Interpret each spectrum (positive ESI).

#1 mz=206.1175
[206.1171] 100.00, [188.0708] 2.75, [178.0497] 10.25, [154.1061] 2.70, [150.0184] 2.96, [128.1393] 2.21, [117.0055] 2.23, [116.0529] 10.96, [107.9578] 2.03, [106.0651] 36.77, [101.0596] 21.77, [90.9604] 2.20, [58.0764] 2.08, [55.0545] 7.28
Composition C12H16NO2+; not identified further. RT = 7.3 min.
Peaks: m/z 206.1171 C12H16NO2+ (precursor); m/z 106.0651 C7H8N+; m/z 101.0596 C5H9O2+; m/z 55.0545 C4H7+

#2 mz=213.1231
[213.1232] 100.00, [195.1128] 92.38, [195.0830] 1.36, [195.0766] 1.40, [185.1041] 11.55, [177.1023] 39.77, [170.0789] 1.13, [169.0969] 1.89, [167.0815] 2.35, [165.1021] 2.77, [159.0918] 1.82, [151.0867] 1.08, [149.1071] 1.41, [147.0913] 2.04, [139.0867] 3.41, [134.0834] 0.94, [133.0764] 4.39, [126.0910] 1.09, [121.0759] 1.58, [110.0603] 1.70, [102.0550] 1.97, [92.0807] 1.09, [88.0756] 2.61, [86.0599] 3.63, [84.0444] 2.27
Likely formula C10H16N2O3 ([M+H]+, ion C10H17N2O3+). RT = 7.3 min.
Ranked candidates for C10H16N2O3 [M+H]+: 0.15 OCCc1cnc(CCO)c(CCO)n1 (in silico); 0.03 CC(O)c1nc(CCO)cnc1CCO (in silico); 0.82 none of these
Peaks: m/z 213.1232 C10H17N2O3+ (precursor); m/z 195.1128 C10H15N2O2+ (loss of H2O); m/z 177.1023 C10H13N2O+ (loss of 2 H2O); m/z 133.0764 C8H9N2+ (loss of C2H8O3)

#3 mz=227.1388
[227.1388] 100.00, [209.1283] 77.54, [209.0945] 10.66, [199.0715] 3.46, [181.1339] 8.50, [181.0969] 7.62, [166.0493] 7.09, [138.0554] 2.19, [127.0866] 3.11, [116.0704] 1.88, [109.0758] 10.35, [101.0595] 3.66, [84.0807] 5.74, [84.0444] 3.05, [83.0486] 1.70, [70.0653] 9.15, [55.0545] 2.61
Likely formula C11H18N2O3 ([M+H]+, ion C11H19N2O3+). RT = 7.3 min.
Peaks: m/z 227.1388 C11H19N2O3+ (precursor); m/z 209.1283 C11H17N2O2+ (loss of H2O); m/z 181.1339 C10H17N2O+ (loss of CH2O2); m/z 181.0969 C9H13N2O2+ (loss of C2H6O); m/z 127.0866 C6H11N2O+; m/z 109.0758 C6H9N2+; m/z 101.0595 C5H9O2+; m/z 84.0807 C5H10N+; m/z 70.0653 C4H8N+

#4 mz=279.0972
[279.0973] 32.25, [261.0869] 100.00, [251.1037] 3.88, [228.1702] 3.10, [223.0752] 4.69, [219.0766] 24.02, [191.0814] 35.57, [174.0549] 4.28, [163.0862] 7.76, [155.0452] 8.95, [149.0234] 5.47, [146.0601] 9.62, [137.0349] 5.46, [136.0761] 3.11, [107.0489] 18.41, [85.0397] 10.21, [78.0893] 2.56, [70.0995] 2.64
Likely formula C13H14N2O5 ([M+H]+, ion C13H15N2O5+). Likely class: Carboxylic acids and derivatives. RT = 7.3 min.
Ranked candidates for C13H14N2O5 [M+H]+: 0.19 O=C(O)CC1NC(=O)C(Cc2ccc(O)cc2)NC1=O (in silico); 0.81 none of these
Peaks: m/z 279.0973 C13H15N2O5+ (precursor); m/z 261.0869 C13H13N2O4+ (loss of H2O); m/z 219.0766 C11H11N2O3+ (loss of C2H4O2); m/z 191.0814 C10H11N2O2+ (loss of C3H4O3); m/z 174.0549 C10H8NO2+; m/z 163.0862 C9H11N2O+; m/z 155.0452 C6H7N2O3+; m/z 149.0234 C8H5O3+; m/z 146.0601 C9H8NO+; m/z 137.0349 C6H5N2O2+; m/z 107.0489 C7H7O+; m/z 85.0397 C3H5N2O+

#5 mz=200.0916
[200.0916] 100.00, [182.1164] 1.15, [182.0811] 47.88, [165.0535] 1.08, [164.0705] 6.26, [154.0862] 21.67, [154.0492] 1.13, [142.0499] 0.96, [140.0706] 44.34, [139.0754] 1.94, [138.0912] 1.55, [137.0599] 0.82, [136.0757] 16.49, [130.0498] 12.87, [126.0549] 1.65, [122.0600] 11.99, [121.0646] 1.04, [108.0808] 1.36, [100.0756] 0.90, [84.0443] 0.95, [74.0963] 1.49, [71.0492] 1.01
Composition C9H14NO4+; not identified further. RT = 7.3 min.
Peaks: m/z 200.0916 C9H14NO4+ (precursor); m/z 182.0811 C9H12NO3+ (loss of H2O); m/z 164.0705 C9H10NO2+ (loss of 2 H2O); m/z 154.0862 C8H12NO2+ (loss of CH2O2); m/z 140.0706 C7H10NO2+ (loss of C2H4O2); m/z 139.0754 C8H11O2+ (loss of CH3NO2); m/z 136.0757 C8H10NO+ (loss of CH2O2 + H2O); m/z 130.0498 C5H8NO3+ (loss of C4H6O); m/z 122.0600 C7H8NO+ (loss of C2H6O3)

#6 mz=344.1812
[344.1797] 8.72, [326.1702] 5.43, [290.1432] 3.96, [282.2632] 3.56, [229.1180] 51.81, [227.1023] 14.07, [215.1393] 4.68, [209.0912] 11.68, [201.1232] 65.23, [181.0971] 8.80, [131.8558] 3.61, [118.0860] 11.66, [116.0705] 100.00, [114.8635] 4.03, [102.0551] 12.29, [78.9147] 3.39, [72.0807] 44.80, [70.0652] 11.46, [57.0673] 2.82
Likely formula C15H25N3O6 ([M+H]+, ion C15H26N3O6+). Likely class: Carboxylic acids and derivatives. RT = 7.3 min.
Ranked candidates for C15H25N3O6 [M+H]+: 0.38 Val-Glu-Pro, CC(C)C(N)C(=O)NC(CCC(=O)O)C(=O)N1CCCC1C(=O)O; 0.11 Glu-Val-Pro, CC(C)C(NC(=O)C(N)CCC(=O)O)C(=O)N1CCCC1C(=O)O; 0.51 none of these
Peaks: m/z 344.1797 C15H26N3O6+ (precursor); m/z 326.1702 C15H24N3O5+ (loss of H2O); m/z 229.1180 C10H17N2O4+; m/z 227.1023 C10H15N2O4+; m/z 215.1393 C10H19N2O3+; m/z 209.0912 C10H13N2O3+; m/z 201.1232 C9H17N2O3+; m/z 181.0971 C9H13N2O2+; m/z 118.0860 C5H12NO2+; m/z 116.0705 C5H10NO2+; m/z 102.0551 C4H8NO2+; m/z 72.0807 C4H10N+; m/z 70.0652 C4H8N+

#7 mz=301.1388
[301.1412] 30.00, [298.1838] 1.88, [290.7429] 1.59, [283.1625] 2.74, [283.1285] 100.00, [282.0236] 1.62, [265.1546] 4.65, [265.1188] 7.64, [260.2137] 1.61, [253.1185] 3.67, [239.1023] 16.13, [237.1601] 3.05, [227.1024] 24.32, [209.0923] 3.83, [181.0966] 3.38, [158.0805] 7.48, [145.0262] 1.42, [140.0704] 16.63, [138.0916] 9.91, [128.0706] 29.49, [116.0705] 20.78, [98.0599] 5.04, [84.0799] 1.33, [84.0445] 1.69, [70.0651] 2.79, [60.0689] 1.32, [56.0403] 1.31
Likely formula C13H20N2O6 ([M+H]+, ion C13H21N2O6+). Likely class: Carboxylic acids and derivatives. RT = 7.3 min.
Ranked candidates for C13H20N2O6 [M+H]+: 0.12 O=C(O)C1CCCN1C(=O)C1CCC(=O)N1CC(O)CO (in silico); 0.88 none of these
Peaks: m/z 301.1412 C13H21N2O6+ (precursor); m/z 283.1285 C13H19N2O5+ (loss of H2O); m/z 265.1188 C13H17N2O4+ (loss of 2 H2O); m/z 239.1023 C11H15N2O4+ (loss of C2H6O2); m/z 227.1024 C10H15N2O4+ (loss of C3H6O2); m/z 158.0805 C7H12NO3+; m/z 140.0704 C7H10NO2+; m/z 138.0916 C8H12NO+; m/z 128.0706 C6H10NO2+; m/z 116.0705 C5H10NO2+; m/z 98.0599 C5H8NO+

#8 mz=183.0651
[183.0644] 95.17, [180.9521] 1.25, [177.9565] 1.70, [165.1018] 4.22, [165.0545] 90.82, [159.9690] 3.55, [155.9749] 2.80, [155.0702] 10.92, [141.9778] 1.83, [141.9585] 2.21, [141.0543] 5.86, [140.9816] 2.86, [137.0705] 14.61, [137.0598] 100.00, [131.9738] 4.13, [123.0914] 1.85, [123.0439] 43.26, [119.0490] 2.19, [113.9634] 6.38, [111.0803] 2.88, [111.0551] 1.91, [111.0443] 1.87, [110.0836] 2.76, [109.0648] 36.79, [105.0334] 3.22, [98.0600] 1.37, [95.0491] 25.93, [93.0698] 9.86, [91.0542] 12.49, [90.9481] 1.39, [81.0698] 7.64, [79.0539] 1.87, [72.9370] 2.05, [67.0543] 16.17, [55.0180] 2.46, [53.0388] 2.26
Level 3: related to the [M+H-H2O]+ ion of 3,4-dihydroxyphenylglycol, OCC(O)c1ccc(O)c(O)c1, with +CH2O (+30.0106 Da). Ion formula C9H11O4+. The link is tentative. RT = 7.3 min.
Peaks: m/z 183.0644 C9H11O4+ (precursor); m/z 165.0545 C9H9O3+ (loss of H2O); m/z 155.0702 C8H11O3+ (loss of CO); m/z 141.0543 C7H9O3+ (loss of C2H2O); m/z 137.0598 C8H9O2+ (loss of CH2O2); m/z 123.0439 C7H7O2+ (loss of C2H4O2); m/z 111.0803 C7H11O+ (loss of C2O3); m/z 111.0443 C6H7O2+ (loss of C3H4O2); m/z 109.0648 C7H9O+ (loss of C2H2O3); m/z 95.0491 C6H7O+ (loss of C3H4O3); m/z 93.0698 C7H9+ (loss of C2H2O4); m/z 81.0698 C6H9+; m/z 79.0539 C6H7+

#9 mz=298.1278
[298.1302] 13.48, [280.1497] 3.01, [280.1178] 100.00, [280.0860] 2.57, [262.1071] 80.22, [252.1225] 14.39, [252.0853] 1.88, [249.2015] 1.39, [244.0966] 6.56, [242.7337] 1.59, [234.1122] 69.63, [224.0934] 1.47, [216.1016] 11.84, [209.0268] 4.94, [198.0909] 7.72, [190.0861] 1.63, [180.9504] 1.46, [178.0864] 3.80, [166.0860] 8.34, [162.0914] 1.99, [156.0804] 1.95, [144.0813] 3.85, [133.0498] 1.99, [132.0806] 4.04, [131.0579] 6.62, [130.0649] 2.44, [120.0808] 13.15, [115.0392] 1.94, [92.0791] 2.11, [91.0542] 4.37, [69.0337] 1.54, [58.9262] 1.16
Level 3: related to the [M+H]+ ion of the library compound, O=CC(NC(Cc1ccccc1)C(=O)O)C(O)C(O)C(O)CO, with -CH2O (-30.0106 Da). Ion C14H20NO6+, neutral C14H19NO6. The formula is firmer than the structure. RT = 7.4 min.
Peaks: m/z 298.1302 C14H20NO6+ (precursor); m/z 280.1178 C14H18NO5+ (loss of H2O); m/z 262.1071 C14H16NO4+ (loss of 2 H2O); m/z 252.1225 C13H18NO4+ (loss of CH2O2); m/z 244.0966 C14H14NO3+ (loss of 3 H2O); m/z 234.1122 C13H16NO3+ (loss of CH2O2 + H2O); m/z 216.1016 C13H14NO2+ (loss of CH6O4); m/z 198.0909 C13H12NO+; m/z 190.0861 C11H12NO2+; m/z 178.0864 C10H12NO2+; m/z 166.0860 C9H12NO2+; m/z 162.0914 C10H12NO+; m/z 156.0804 C11H10N+; m/z 144.0813 C10H10N+; m/z 132.0806 C9H10N+; m/z 130.0649 C9H8N+; m/z 120.0808 C8H10N+; m/z 91.0542 C7H7+; m/z 69.0337 C4H5O+

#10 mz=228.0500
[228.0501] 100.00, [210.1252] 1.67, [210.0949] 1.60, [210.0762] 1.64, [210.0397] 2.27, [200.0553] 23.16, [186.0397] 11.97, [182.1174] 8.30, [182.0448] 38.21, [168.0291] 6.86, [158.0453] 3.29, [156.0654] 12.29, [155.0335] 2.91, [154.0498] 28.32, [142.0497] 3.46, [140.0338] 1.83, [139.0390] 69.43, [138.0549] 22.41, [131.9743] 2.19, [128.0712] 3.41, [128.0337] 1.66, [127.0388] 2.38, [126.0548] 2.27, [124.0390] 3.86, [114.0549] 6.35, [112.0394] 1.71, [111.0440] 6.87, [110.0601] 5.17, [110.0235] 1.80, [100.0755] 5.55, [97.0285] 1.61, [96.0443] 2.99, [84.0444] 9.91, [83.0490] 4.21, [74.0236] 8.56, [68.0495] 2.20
Composition C9H10NO6+; not identified further. RT = 7.4 min.
Peaks: m/z 228.0501 C9H10NO6+ (precursor); m/z 200.0553 C8H10NO5+ (loss of CO); m/z 186.0397 C7H8NO5+ (loss of C2H2O); m/z 182.0448 C8H8NO4+ (loss of CH2O2); m/z 168.0291 C7H6NO4+ (loss of C2H4O2); m/z 158.0453 C6H8NO4+ (loss of C3H2O2); m/z 156.0654 C7H10NO3+ (loss of C2O3); m/z 155.0335 C7H7O4+ (loss of C2H3NO2); m/z 154.0498 C7H8NO3+ (loss of C2H2O3); m/z 142.0497 C6H8NO3+ (loss of C3H2O3); m/z 139.0390 C7H7O3+ (loss of C2H3NO3); m/z 138.0549 C7H8NO2+ (loss of C2H2O4); m/z 128.0712 C6H10NO2+ (loss of C3O4); m/z 124.0390 C6H6NO2+; m/z 114.0549 C5H8NO2+; m/z 111.0440 C6H7O2+; m/z 110.0601 C6H8NO+; m/z 96.0443 C5H6NO+; m/z 84.0444 C4H6NO+; m/z 83.0490 C5H7O+; m/z 74.0236 C2H4NO2+

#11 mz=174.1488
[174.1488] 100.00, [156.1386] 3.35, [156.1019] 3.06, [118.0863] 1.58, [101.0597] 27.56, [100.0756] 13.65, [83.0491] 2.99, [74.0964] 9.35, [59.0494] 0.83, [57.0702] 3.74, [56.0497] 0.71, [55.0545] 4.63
Likely formula C9H19NO2 ([M+H]+, ion C9H20NO2+). RT = 7.4 min.
Peaks: m/z 174.1488 C9H20NO2+ (precursor); m/z 156.1386 C9H18NO+ (loss of H2O); m/z 118.0863 C5H12NO2+ (loss of C4H8); m/z 101.0597 C5H9O2+ (loss of C4H11N); m/z 100.0756 C5H10NO+ (loss of C4H10O); m/z 83.0491 C5H7O+ (loss of C4H13NO); m/z 74.0964 C4H12N+; m/z 57.0702 C4H9+; m/z 55.0545 C4H7+

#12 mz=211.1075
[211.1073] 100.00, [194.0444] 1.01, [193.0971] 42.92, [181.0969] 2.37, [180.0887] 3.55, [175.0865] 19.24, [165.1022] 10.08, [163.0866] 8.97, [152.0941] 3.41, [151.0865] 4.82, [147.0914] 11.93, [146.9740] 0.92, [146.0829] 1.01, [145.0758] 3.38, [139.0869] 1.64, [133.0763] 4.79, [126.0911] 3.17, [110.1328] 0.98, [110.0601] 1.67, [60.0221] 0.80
Likely formula C10H14N2O3 ([M+H]+, ion C10H15N2O3+). RT = 7.4 min.
Peaks: m/z 211.1073 C10H15N2O3+ (precursor); m/z 193.0971 C10H13N2O2+ (loss of H2O); m/z 181.0969 C9H13N2O2+ (loss of CH2O); m/z 175.0865 C10H11N2O+ (loss of 2 H2O); m/z 165.1022 C9H13N2O+ (loss of CH2O2); m/z 163.0866 C9H11N2O+ (loss of CH4O2); m/z 151.0865 C8H11N2O+ (loss of C2H4O2); m/z 147.0914 C9H11N2+ (loss of CH2O2 + H2O); m/z 145.0758 C9H9N2+ (loss of CH6O3); m/z 133.0763 C8H9N2+ (loss of C2H6O3); m/z 126.0911 C7H12NO+ (loss of C3H3NO2)

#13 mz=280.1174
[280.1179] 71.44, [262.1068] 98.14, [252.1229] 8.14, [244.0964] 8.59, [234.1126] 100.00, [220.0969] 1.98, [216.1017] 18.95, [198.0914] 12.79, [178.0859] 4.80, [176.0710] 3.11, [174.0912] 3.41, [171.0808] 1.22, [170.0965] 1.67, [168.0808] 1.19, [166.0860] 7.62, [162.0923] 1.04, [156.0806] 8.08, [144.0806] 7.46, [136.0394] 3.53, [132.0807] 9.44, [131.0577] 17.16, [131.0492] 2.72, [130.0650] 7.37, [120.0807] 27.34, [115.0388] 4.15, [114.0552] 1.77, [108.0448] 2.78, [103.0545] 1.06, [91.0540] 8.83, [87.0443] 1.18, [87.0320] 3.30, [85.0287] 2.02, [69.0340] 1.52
Composition C14H18NO5+; not identified further. Likely class: Carboxylic acids and derivatives. RT = 7.4 min.
Peaks: m/z 280.1179 C14H18NO5+ (precursor); m/z 262.1068 C14H16NO4+ (loss of H2O); m/z 252.1229 C13H18NO4+ (loss of CO); m/z 244.0964 C14H14NO3+ (loss of 2 H2O); m/z 234.1126 C13H16NO3+ (loss of CH2O2); m/z 216.1017 C13H14NO2+ (loss of CH2O2 + H2O); m/z 198.0914 C13H12NO+ (loss of CH6O4); m/z 178.0859 C10H12NO2+; m/z 166.0860 C9H12NO2+; m/z 156.0806 C11H10N+; m/z 144.0806 C10H10N+; m/z 132.0807 C9H10N+; m/z 130.0650 C9H8N+; m/z 120.0807 C8H10N+; m/z 115.0388 C5H7O3+; m/z 91.0540 C7H7+

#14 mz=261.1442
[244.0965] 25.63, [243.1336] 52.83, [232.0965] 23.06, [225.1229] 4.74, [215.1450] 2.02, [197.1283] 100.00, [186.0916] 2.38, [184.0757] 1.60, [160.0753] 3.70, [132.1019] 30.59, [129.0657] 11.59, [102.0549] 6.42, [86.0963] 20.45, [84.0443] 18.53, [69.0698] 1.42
Likely formula C11H20N2O5 ([M+H]+, ion C11H21N2O5+). Likely class: Carboxylic acids and derivatives. RT = 7.4 min.
Ranked candidates for C11H20N2O5 [M+H]+: 0.34 Glu-Leu, CC(C)CC(NC(=O)C(N)CCC(=O)O)C(=O)O; 0.05 glutamylisoleucine, CCC(C)C(NC(=O)C(N)CCC(=O)O)C(=O)O; 0.61 none of these
Peaks: m/z 243.1336 C11H19N2O4+ (loss of H2O); m/z 225.1229 C11H17N2O3+ (loss of 2 H2O); m/z 197.1283 C10H17N2O2+ (loss of CH2O2 + H2O); m/z 132.1019 C6H14NO2+; m/z 129.0657 C5H9N2O2+; m/z 102.0549 C4H8NO2+; m/z 86.0963 C5H12N+; m/z 84.0443 C4H6NO+

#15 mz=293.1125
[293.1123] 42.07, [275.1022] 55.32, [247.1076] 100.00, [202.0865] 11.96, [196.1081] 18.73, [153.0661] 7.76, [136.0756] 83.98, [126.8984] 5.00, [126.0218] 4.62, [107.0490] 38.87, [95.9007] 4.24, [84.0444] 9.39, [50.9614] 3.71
Likely formula C14H16N2O5 ([M+H]+, ion C14H17N2O5+). Likely class: Carboxylic acids and derivatives. RT = 7.4 min.
Ranked candidates: 0.16 O=C(O)CCC1NC(=O)C(Cc2ccc(O)cc2)NC1=O as [M+H]+ (in silico); 0.05 alpha-Glutamyl-Tyrosine, NC(CCC(=O)O)C(=O)NC(Cc1ccc(O)cc1)C(=O)O as [M+H-H2O]+; 0.79 none of these
Peaks: m/z 293.1123 C14H17N2O5+ (precursor); m/z 275.1022 C14H15N2O4+ (loss of H2O); m/z 247.1076 C13H15N2O3+ (loss of CH2O2); m/z 202.0865 C12H12NO2+ (loss of C2H5NO3); m/z 153.0661 C7H9N2O2+; m/z 136.0756 C8H10NO+; m/z 107.0490 C7H7O+; m/z 84.0444 C4H6NO+

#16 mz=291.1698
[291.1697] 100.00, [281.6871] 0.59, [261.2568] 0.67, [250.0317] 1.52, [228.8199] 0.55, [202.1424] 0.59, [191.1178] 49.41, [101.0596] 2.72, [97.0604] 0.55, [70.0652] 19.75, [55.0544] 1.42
Likely formula C16H22N2O3 ([M+H]+, ion C16H23N2O3+). RT = 7.4 min.
Peaks: m/z 291.1697 C16H23N2O3+ (precursor); m/z 191.1178 C11H15N2O+; m/z 101.0596 C5H9O2+; m/z 70.0652 C4H8N+

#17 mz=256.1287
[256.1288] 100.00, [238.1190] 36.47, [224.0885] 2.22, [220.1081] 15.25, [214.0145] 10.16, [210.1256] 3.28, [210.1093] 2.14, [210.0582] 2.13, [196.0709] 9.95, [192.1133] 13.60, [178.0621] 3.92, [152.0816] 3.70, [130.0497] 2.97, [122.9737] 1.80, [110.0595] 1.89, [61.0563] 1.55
Likely formula C11H17N3O4 ([M+H]+, ion C11H18N3O4+). RT = 7.4 min.
Peaks: m/z 256.1288 C11H18N3O4+ (precursor); m/z 238.1190 C11H16N3O3+ (loss of H2O); m/z 220.1081 C11H14N3O2+ (loss of 2 H2O); m/z 196.0709 C8H10N3O3+ (loss of C3H8O); m/z 192.1133 C10H14N3O+ (loss of CH2O2 + H2O); m/z 178.0621 C10H10O3+•; m/z 152.0816 C7H10N3O+; m/z 130.0497 C5H8NO3+; m/z 110.0595 C6H8NO+

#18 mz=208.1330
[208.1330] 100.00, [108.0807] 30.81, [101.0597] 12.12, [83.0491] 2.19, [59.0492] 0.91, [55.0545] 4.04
Composition C12H18NO2+; not identified further. RT = 7.5 min.
Peaks: m/z 208.1330 C12H18NO2+ (precursor); m/z 108.0807 C7H10N+; m/z 101.0597 C5H9O2+; m/z 83.0491 C5H7O+; m/z 55.0545 C4H7+

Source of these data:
Organism or sample type: Homo sapiens
Method: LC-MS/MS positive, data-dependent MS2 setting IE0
Treatment: vegan diet
Extract: lyophilized
Material: stool
Data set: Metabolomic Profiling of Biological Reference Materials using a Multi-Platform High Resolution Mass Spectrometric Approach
Tags: Metabolomics, Biofluid
